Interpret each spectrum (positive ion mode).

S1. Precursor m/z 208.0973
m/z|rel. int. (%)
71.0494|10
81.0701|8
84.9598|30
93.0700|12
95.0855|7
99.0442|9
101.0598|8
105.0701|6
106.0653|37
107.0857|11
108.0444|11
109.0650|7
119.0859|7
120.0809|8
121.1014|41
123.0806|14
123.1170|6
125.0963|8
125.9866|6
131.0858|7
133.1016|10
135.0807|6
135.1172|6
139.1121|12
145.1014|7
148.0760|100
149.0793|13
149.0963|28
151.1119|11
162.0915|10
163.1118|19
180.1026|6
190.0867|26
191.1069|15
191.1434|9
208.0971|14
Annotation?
Composition C11H14NO3+; not identified further. Observed at 2.6 min.
Peak assignments: m/z 71.0494 C4H7O+; m/z 81.0701 C6H9+; m/z 93.0700 C7H9+; m/z 95.0855 C7H11+; m/z 99.0442 C5H7O2+; m/z 101.0598 C5H9O2+; m/z 105.0701 C8H9+; m/z 106.0653 C7H8N+; m/z 107.0857 C8H11+; m/z 108.0444 C6H6NO+; m/z 109.0650 C7H9O+ loss of C4H5NO2; m/z 119.0859 C9H11+ loss of C2H3NO3; m/z 120.0809 C8H10N+ loss of C3H4O3; m/z 121.1014 C9H13+ loss of C2HNO3; m/z 123.0806 C8H11O+ loss of C3H3NO2; m/z 125.0963 C8H13O+ loss of C3HNO2; m/z 131.0858 C10H11+ loss of CH3NO3; m/z 133.1016 C10H13+ loss of CHNO3; m/z 135.0807 C9H11O+ loss of C2H3NO2; m/z 148.0760 C9H10NO+ loss of C2H4O2; m/z 149.0963 C10H13O+ loss of CHNO2; m/z 162.0915 C10H12NO+ loss of CH2O2; m/z 180.1026 C10H14NO2+ loss of CO; m/z 190.0867 C11H12NO2+ loss of H2O; m/z 208.0971 C11H14NO3+ precursor

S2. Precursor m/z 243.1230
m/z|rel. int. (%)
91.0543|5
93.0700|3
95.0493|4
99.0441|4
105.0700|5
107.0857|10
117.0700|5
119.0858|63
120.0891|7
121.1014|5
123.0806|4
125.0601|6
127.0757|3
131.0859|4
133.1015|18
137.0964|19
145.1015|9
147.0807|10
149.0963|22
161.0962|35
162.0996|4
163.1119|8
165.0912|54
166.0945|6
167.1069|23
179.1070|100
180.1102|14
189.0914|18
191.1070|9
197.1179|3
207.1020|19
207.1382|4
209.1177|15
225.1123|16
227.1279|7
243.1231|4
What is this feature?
Composition C12H19O5+; not identified further. Observed at 2.7 min.
Peak assignments: m/z 91.0543 C7H7+; m/z 105.0700 C8H9+; m/z 107.0857 C8H11+; m/z 117.0700 C9H9+; m/z 119.0858 C9H11+; m/z 121.1014 C9H13+; m/z 123.0806 C8H11O+; m/z 125.0601 C7H9O2+; m/z 131.0859 C10H11+; m/z 133.1015 C10H13+; m/z 137.0964 C9H13O+; m/z 145.1015 C11H13+ loss of CH6O5; m/z 147.0807 C10H11O+ loss of C2H8O4; m/z 149.0963 C10H13O+ loss of C2H6O4; m/z 161.0962 C11H13O+ loss of CH6O4; m/z 163.1119 C11H15O+ loss of CH4O4; m/z 165.0912 C10H13O2+ loss of C2H6O3; m/z 167.1069 C10H15O2+ loss of C2H4O3; m/z 179.1070 C11H15O2+ loss of CH2O2 + H2O; m/z 189.0914 C12H13O2+ loss of 3 H2O; m/z 207.1020 C12H15O3+ loss of 2 H2O; m/z 225.1123 C12H17O4+ loss of H2O; m/z 243.1231 C12H19O5+ precursor

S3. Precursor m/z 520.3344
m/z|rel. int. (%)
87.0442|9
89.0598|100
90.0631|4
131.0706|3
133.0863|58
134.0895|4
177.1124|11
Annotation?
Neutral formula C22H46O12 ([M+NH4]+); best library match undecaethylene glycol, SMILES OCCOCCOCCOCCOCCOCCOCCOCCOCCOCCOCCO. Observed at 2.7 min.
Peak assignments: m/z 87.0442 C4H7O2+; m/z 89.0598 C4H9O2+ (*CCOCCO); m/z 131.0706 C6H11O3+; m/z 133.0863 C6H13O3+ (*CCOCCOCCO); m/z 177.1124 C8H17O4+ (*CCOCCOCCOCCO)

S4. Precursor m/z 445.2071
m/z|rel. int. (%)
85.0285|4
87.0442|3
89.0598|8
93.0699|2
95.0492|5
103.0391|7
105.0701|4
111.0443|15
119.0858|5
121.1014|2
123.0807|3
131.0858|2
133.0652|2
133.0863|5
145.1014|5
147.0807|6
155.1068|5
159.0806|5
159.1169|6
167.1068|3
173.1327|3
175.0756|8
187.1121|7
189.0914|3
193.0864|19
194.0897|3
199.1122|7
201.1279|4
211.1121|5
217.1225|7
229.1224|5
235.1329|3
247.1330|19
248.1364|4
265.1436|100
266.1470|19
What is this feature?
[M+H]+ of C21H32O10; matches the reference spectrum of O1CC2(C)CC(OC3OC(CO)C(O)C(O)C3O)CC1(C)C2(O)C=CC(C)=CC(=O)O. Isomers are not excluded. Observed at 2.5 min.
Peak assignments: m/z 85.0285 C4H5O2+; m/z 93.0699 C7H9+; m/z 95.0492 C6H7O+; m/z 105.0701 C8H9+; m/z 111.0443 C6H7O2+; m/z 119.0858 C9H11+; m/z 123.0807 C8H11O+; m/z 131.0858 C10H11+; m/z 133.0652 C9H9O+; m/z 145.1014 C11H13+; m/z 147.0807 C10H11O+; m/z 159.0806 C11H11O+; m/z 159.1169 C12H15+; m/z 173.1327 C13H17+; m/z 175.0756 C11H11O2+; m/z 187.1121 C13H15O+; m/z 189.0914 C12H13O2+; m/z 193.0864 C11H13O3+; m/z 199.1122 C14H15O+; m/z 201.1279 C14H17O+; m/z 211.1121 C15H15O+; m/z 217.1225 C14H17O2+; m/z 229.1224 C15H17O2+; m/z 247.1330 C15H19O3+; m/z 265.1436 C15H21O4+

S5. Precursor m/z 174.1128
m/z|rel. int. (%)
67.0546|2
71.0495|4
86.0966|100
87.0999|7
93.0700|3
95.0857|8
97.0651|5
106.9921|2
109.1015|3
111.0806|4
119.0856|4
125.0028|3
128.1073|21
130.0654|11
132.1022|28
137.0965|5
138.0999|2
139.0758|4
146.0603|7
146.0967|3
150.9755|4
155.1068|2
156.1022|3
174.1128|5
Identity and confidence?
Level 3: C8H15NO3 | [M+H]+ | N-acetyl-l-leucine or isomer | CC(=O)NC(CC(C)C)C(=O)O. Observed at 2.5 min.
Peak assignments: m/z 86.0966 C5H12N+ loss of C3H4O3; m/z 128.1073 C7H14NO+ loss of CH2O2; m/z 132.1022 C6H14NO2+ loss of C2H2O; m/z 156.1022 C8H14NO2+ loss of H2O; m/z 174.1128 C8H16NO3+ precursor

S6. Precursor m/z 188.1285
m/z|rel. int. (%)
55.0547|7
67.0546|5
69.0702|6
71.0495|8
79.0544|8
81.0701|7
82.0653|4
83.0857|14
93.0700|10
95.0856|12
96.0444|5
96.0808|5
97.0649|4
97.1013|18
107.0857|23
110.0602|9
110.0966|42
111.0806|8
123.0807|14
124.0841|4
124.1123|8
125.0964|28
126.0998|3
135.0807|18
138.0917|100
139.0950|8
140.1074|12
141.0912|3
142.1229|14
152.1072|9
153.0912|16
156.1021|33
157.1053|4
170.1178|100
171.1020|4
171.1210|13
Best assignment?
Likely formula C9H17NO3 ([M+H]+, ion C9H18NO3+). Observed at 2.5 min.
Peak assignments: m/z 55.0547 C4H7+; m/z 67.0546 C5H7+; m/z 69.0702 C5H9+; m/z 71.0495 C4H7O+; m/z 79.0544 C6H7+; m/z 81.0701 C6H9+; m/z 83.0857 C6H11+; m/z 93.0700 C7H9+ loss of C2H9NO3; m/z 95.0856 C7H11+ loss of C2H7NO3; m/z 96.0444 C5H6NO+ loss of C4H12O2; m/z 96.0808 C6H10N+ loss of C3H8O3; m/z 97.0649 C6H9O+ loss of C3H9NO2; m/z 97.1013 C7H13+ loss of C2H5NO3; m/z 107.0857 C8H11+ loss of CH7NO3; m/z 110.0602 C6H8NO+ loss of C3H10O2; m/z 110.0966 C7H12N+ loss of C2H6O3; m/z 111.0806 C7H11O+ loss of C2H7NO2; m/z 123.0807 C8H11O+ loss of CH7NO2; m/z 124.1123 C8H14N+ loss of CH2O2 + H2O; m/z 125.0964 C8H13O+ loss of CH5NO2; m/z 135.0807 C9H11O+ loss of 2 H2O + NH3; m/z 138.0917 C8H12NO+ loss of CH6O2; m/z 140.1074 C8H14NO+ loss of CH4O2; m/z 142.1229 C8H16NO+ loss of CH2O2; m/z 152.1072 C9H14NO+ loss of 2 H2O; m/z 153.0912 C9H13O2+ loss of H2O + NH3; m/z 156.1021 C8H14NO2+ loss of CH4O; m/z 170.1178 C9H16NO2+ loss of H2O

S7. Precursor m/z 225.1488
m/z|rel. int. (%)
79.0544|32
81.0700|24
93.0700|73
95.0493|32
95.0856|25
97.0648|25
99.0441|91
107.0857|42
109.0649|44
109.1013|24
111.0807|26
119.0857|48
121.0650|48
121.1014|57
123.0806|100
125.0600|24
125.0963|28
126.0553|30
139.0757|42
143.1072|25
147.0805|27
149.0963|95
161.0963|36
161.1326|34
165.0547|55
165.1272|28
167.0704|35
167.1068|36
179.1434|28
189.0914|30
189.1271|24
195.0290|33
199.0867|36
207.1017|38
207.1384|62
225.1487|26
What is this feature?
Composition C13H21O3+; not identified further. Observed at 2.5 min.
Peak assignments: m/z 79.0544 C6H7+; m/z 81.0700 C6H9+; m/z 93.0700 C7H9+; m/z 95.0493 C6H7O+; m/z 95.0856 C7H11+; m/z 97.0648 C6H9O+; m/z 99.0441 C5H7O2+; m/z 107.0857 C8H11+; m/z 109.0649 C7H9O+; m/z 109.1013 C8H13+; m/z 111.0807 C7H11O+; m/z 119.0857 C9H11+; m/z 121.0650 C8H9O+; m/z 121.1014 C9H13+; m/z 123.0806 C8H11O+; m/z 125.0600 C7H9O2+; m/z 125.0963 C8H13O+; m/z 139.0757 C8H11O2+ loss of C5H10O; m/z 143.1072 C8H15O2+ loss of C5H6O; m/z 147.0805 C10H11O+ loss of C3H10O2; m/z 149.0963 C10H13O+ loss of C3H8O2; m/z 161.0963 C11H13O+ loss of C2H8O2; m/z 161.1326 C12H17+ loss of CH2O2 + H2O; m/z 165.1272 C11H17O+ loss of C2H4O2; m/z 167.0704 C9H11O3+ loss of C4H10; m/z 167.1068 C10H15O2+ loss of C3H6O; m/z 179.1434 C12H19O+ loss of CH2O2; m/z 189.1271 C13H17O+ loss of 2 H2O; m/z 207.1384 C13H19O2+ loss of H2O; m/z 225.1487 C13H21O3+ precursor

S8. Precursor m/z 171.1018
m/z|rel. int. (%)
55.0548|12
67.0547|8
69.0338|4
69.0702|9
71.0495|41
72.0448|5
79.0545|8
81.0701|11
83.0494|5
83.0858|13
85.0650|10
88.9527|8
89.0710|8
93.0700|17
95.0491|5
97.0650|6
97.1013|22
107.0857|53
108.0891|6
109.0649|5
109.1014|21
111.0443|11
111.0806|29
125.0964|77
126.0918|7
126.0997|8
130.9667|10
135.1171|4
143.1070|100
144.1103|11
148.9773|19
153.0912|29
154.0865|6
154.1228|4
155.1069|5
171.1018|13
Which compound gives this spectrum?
Composition C9H15O3+; not identified further. Observed at 2.7 min.
Peak assignments: m/z 55.0548 C4H7+; m/z 67.0547 C5H7+; m/z 69.0338 C4H5O+; m/z 69.0702 C5H9+; m/z 71.0495 C4H7O+; m/z 79.0545 C6H7+ loss of C3H8O3; m/z 81.0701 C6H9+ loss of C3H6O3; m/z 83.0494 C5H7O+ loss of C4H8O2; m/z 83.0858 C6H11+ loss of C3H4O3; m/z 85.0650 C5H9O+ loss of C4H6O2; m/z 93.0700 C7H9+ loss of C2H6O3; m/z 95.0491 C6H7O+ loss of C3H8O2; m/z 97.0650 C6H9O+ loss of C3H6O2; m/z 97.1013 C7H13+ loss of C2H2O3; m/z 107.0857 C8H11+ loss of CH2O2 + H2O; m/z 109.0649 C7H9O+ loss of C2H6O2; m/z 109.1014 C8H13+ loss of CH2O3; m/z 111.0443 C6H7O2+ loss of C3H8O; m/z 111.0806 C7H11O+ loss of C2H4O2; m/z 125.0964 C8H13O+ loss of CH2O2; m/z 143.1070 C8H15O2+ loss of CO; m/z 153.0912 C9H13O2+ loss of H2O; m/z 171.1018 C9H15O3+ precursor

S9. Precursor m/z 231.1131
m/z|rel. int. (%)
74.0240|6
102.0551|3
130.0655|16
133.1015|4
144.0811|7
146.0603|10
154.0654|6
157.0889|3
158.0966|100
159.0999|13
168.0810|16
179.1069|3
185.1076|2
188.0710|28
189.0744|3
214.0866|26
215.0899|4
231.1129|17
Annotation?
Putatively Tetrahydroharman-3-carboxylic acid (C13H14N2O2, [M+H]+): CC1NC(C(=O)O)Cc2c1[nH]c1ccccc21. Observed at 2.4 min.
Peak assignments: m/z 74.0240 C2H4NO2+; m/z 102.0551 C4H8NO2+; m/z 130.0655 C9H8N+ indolylmethyl (quinolinium); m/z 144.0811 C10H10N+ loss of C3H5NO2; m/z 146.0603 C9H8NO+ loss of C4H7NO; m/z 154.0654 C11H8N+ loss of C2H7NO2; m/z 158.0966 C11H12N+ loss of C2H3NO2; m/z 168.0810 C12H10N+ loss of CH5NO2; m/z 185.1076 C12H13N2+ loss of CH2O2; m/z 188.0710 C11H10NO2+ loss of C2H5N; m/z 214.0866 C13H12NO2+ loss of NH3; m/z 231.1129 C13H15N2O2+ precursor

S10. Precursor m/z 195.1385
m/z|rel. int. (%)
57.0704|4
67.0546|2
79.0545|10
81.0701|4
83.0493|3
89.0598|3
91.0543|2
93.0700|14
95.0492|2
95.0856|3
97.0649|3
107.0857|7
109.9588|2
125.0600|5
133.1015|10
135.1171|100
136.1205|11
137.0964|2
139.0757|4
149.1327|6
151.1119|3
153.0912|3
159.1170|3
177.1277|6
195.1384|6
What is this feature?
Composition C12H19O2+; not identified further. Observed at 2.6 min.
Peak assignments: m/z 79.0545 C6H7+; m/z 93.0700 C7H9+; m/z 107.0857 C8H11+ loss of C4H8O2; m/z 125.0600 C7H9O2+ loss of C5H10; m/z 133.1015 C10H13+ loss of C2H6O2; m/z 135.1171 C10H15+ loss of C2H4O2; m/z 149.1327 C11H17+ loss of CH2O2; m/z 177.1277 C12H17O+ loss of H2O; m/z 195.1384 C12H19O2+ precursor

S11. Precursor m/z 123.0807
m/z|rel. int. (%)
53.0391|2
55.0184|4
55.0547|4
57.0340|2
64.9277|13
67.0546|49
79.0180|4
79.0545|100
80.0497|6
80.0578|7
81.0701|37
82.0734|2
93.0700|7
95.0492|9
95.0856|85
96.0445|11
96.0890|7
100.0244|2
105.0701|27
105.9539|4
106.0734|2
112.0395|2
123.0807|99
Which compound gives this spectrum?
Composition C8H11O+; not identified further. Observed at 2.5 min.
Peak assignments: m/z 55.0184 C3H3O+ loss of C5H8; m/z 55.0547 C4H7+ loss of C4H4O; m/z 67.0546 C5H7+ loss of C3H4O; m/z 79.0545 C6H7+ loss of C2H4O; m/z 81.0701 C6H9+ loss of C2H2O; m/z 93.0700 C7H9+ loss of CH2O; m/z 95.0492 C6H7O+ loss of C2H4; m/z 95.0856 C7H11+ loss of CO; m/z 105.0701 C8H9+ loss of H2O; m/z 123.0807 C8H11O+ precursor

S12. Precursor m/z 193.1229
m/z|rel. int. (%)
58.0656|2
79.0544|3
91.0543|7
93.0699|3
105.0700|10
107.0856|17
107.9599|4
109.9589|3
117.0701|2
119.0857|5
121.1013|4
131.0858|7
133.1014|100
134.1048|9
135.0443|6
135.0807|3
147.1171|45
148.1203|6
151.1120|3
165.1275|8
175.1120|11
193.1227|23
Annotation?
Composition C12H17O2+; not identified further. Observed at 2.6 min.
Peak assignments: m/z 91.0543 C7H7+; m/z 105.0700 C8H9+ loss of C4H8O2; m/z 107.0856 C8H11+ loss of C4H6O2; m/z 119.0857 C9H11+ loss of C3H6O2; m/z 121.1013 C9H13+ loss of C3H4O2; m/z 131.0858 C10H11+ loss of C2H6O2; m/z 133.1014 C10H13+ loss of C2H4O2; m/z 135.0443 C8H7O2+ loss of C4H10; m/z 147.1171 C11H15+ loss of CH2O2; m/z 165.1275 C11H17O+ loss of CO; m/z 175.1120 C12H15O+ loss of H2O; m/z 193.1227 C12H17O2+ precursor

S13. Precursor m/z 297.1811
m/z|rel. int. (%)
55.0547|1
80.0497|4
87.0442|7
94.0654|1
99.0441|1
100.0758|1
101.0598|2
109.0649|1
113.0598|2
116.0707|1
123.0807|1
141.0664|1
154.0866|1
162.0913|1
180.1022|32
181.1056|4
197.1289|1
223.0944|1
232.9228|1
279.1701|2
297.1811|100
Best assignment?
Composition C15H25N2O4+; not identified further. Observed at 2.4 min.
Peak assignments: m/z 80.0497 C5H6N+; m/z 87.0442 C4H7O2+; m/z 101.0598 C5H9O2+; m/z 113.0598 C6H9O2+; m/z 180.1022 C10H14NO2+; m/z 197.1289 C10H17N2O2+; m/z 279.1701 C15H23N2O3+ loss of H2O; m/z 297.1811 C15H25N2O4+ precursor

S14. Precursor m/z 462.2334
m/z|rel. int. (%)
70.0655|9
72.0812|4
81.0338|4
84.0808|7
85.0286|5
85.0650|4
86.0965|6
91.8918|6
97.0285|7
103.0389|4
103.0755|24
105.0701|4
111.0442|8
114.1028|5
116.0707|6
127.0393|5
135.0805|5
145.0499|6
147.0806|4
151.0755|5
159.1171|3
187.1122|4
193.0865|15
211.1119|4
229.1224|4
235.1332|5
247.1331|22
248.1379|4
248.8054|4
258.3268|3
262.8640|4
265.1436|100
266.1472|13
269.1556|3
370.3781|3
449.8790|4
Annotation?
Likely formula C21H32O10 ([M+NH4]+, ion C21H36NO10+). Observed at 2.5 min.
Peak assignments: m/z 81.0338 C5H5O+; m/z 85.0286 C4H5O2+; m/z 97.0285 C5H5O2+; m/z 103.0755 C5H11O2+; m/z 111.0442 C6H7O2+; m/z 127.0393 C6H7O3+; m/z 135.0805 C9H11O+; m/z 145.0499 C6H9O4+; m/z 147.0806 C10H11O+; m/z 151.0755 C9H11O2+; m/z 193.0865 C11H13O3+; m/z 211.1119 C15H15O+; m/z 235.1332 C14H19O3+; m/z 247.1331 C15H19O3+; m/z 265.1436 C15H21O4+

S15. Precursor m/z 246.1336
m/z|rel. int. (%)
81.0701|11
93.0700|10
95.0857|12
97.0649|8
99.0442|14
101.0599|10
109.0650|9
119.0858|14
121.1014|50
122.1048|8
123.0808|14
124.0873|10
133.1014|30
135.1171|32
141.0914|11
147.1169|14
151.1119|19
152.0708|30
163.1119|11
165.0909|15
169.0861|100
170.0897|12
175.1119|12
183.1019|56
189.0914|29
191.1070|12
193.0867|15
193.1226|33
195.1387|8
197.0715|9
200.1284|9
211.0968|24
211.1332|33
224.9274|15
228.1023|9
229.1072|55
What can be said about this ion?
Composition C11H20NO5+; not identified further. Observed at 2.6 min.
Peak assignments: m/z 81.0701 C6H9+; m/z 93.0700 C7H9+; m/z 95.0857 C7H11+; m/z 97.0649 C6H9O+; m/z 99.0442 C5H7O2+; m/z 101.0599 C5H9O2+; m/z 109.0650 C7H9O+; m/z 119.0858 C9H11+; m/z 121.1014 C9H13+; m/z 123.0808 C8H11O+; m/z 133.1014 C10H13+; m/z 135.1171 C10H15+; m/z 141.0914 C8H13O2+; m/z 151.1119 C10H15O+ loss of CH5NO4; m/z 152.0708 C8H10NO2+ loss of C3H10O3; m/z 165.0909 C10H13O2+ loss of CH7NO3; m/z 169.0861 C9H13O3+ loss of C2H7NO2; m/z 183.1019 C10H15O3+ loss of CH5NO2; m/z 193.0867 C11H13O3+ loss of 2 H2O + NH3; m/z 200.1284 C10H18NO3+ loss of CH2O2; m/z 211.0968 C11H15O4+ loss of H2O + NH3; m/z 229.1072 C11H17O5+ loss of NH3

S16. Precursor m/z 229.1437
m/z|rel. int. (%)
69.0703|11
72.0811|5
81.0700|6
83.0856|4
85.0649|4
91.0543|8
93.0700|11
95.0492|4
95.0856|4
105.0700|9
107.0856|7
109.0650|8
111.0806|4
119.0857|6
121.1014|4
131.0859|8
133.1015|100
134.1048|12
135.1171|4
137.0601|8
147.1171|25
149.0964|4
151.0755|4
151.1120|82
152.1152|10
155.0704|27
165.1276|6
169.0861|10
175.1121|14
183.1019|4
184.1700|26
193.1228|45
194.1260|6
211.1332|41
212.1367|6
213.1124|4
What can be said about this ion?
Likely formula C12H20O4 ([M+H]+, ion C12H21O4+). Observed at 2.6 min.
Chance of each structure for C12H20O4 [M+H]+: 11-hydroxy-9,10-dihydrojasmonic acid, CC(O)CCCC1C(=O)CCC1CC(=O)O 0.09; 12-hydroxy-9,10-dihydrojasmonic acid, O=C(O)CC1CCC(=O)C1CCCCCO 0.06; CCC(O)CCC1C(=O)CCC1CC(=O)O (in silico) 0.03; none of these 0.82
Peak assignments: m/z 69.0703 C5H9+; m/z 81.0700 C6H9+; m/z 85.0649 C5H9O+; m/z 91.0543 C7H7+; m/z 93.0700 C7H9+; m/z 95.0856 C7H11+; m/z 105.0700 C8H9+; m/z 107.0856 C8H11+; m/z 109.0650 C7H9O+; m/z 119.0857 C9H11+; m/z 131.0859 C10H11+ loss of C2H10O4; m/z 133.1015 C10H13+ loss of C2H8O4; m/z 135.1171 C10H15+ loss of C2H6O4; m/z 147.1171 C11H15+ loss of CH6O4; m/z 149.0964 C10H13O+ loss of C2H8O3; m/z 151.0755 C9H11O2+ loss of C3H10O2; m/z 151.1120 C10H15O+ loss of C2H6O3; m/z 155.0704 C8H11O3+ loss of C4H10O; m/z 165.1276 C11H17O+ loss of CH2O2 + H2O; m/z 169.0861 C9H13O3+ loss of C3H8O; m/z 175.1121 C12H15O+ loss of 3 H2O; m/z 193.1228 C12H17O2+ loss of 2 H2O; m/z 211.1332 C12H19O3+ loss of H2O

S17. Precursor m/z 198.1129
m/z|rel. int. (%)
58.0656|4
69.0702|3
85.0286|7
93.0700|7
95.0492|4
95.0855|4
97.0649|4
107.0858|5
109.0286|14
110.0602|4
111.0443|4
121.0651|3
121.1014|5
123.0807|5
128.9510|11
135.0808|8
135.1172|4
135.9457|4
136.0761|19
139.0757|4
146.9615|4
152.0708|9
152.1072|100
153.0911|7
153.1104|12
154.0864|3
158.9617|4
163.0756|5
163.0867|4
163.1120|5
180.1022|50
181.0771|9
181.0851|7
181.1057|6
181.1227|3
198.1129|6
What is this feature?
Composition C10H16NO3+; not identified further. Observed at 2.4 min.
Peak assignments: m/z 58.0656 C3H8N+; m/z 85.0286 C4H5O2+; m/z 93.0700 C7H9+; m/z 107.0858 C8H11+ loss of C2H5NO3; m/z 109.0286 C6H5O2+ loss of C4H11NO; m/z 110.0602 C6H8NO+ loss of C4H8O2; m/z 121.1014 C9H13+ loss of CH3NO3; m/z 123.0807 C8H11O+ loss of C2H5NO2; m/z 135.0808 C9H11O+ loss of CH5NO2; m/z 136.0761 C8H10NO+ loss of C2H6O2; m/z 152.0708 C8H10NO2+ loss of C2H6O; m/z 152.1072 C9H14NO+ loss of CH2O2; m/z 153.0911 C9H13O2+ loss of CH3NO; m/z 163.0756 C10H11O2+ loss of H2O + NH3; m/z 180.1022 C10H14NO2+ loss of H2O; m/z 198.1129 C10H16NO3+ precursor

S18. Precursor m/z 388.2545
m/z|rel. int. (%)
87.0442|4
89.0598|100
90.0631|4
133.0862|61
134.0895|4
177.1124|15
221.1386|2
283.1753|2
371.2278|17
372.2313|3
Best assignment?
C16H34O9, seen as [M+NH4]+; assigned to Octaethylene glycol, OCCOCCOCCOCCOCCOCCOCCOCCO. Observed at 2.4 min.
Chance of each structure for C16H34O9 [M+NH4]+: Octaethylene glycol, OCCOCCOCCOCCOCCOCCOCCOCCO 0.90; none of these 0.10
Peak assignments: m/z 89.0598 C4H9O2+ (*CCOCCO); m/z 133.0862 C6H13O3+ (*CCOCCOCCO); m/z 177.1124 C8H17O4+ (*CCOCCOCCOCCO); m/z 371.2278 C16H35O9+ loss of NH3

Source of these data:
Organism or sample type: Homo sapiens
Mass spectrometer: Q Exactive
Study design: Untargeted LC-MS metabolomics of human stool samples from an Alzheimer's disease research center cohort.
Sample: material: stool
Title: U19 Stanford ADRC Samples
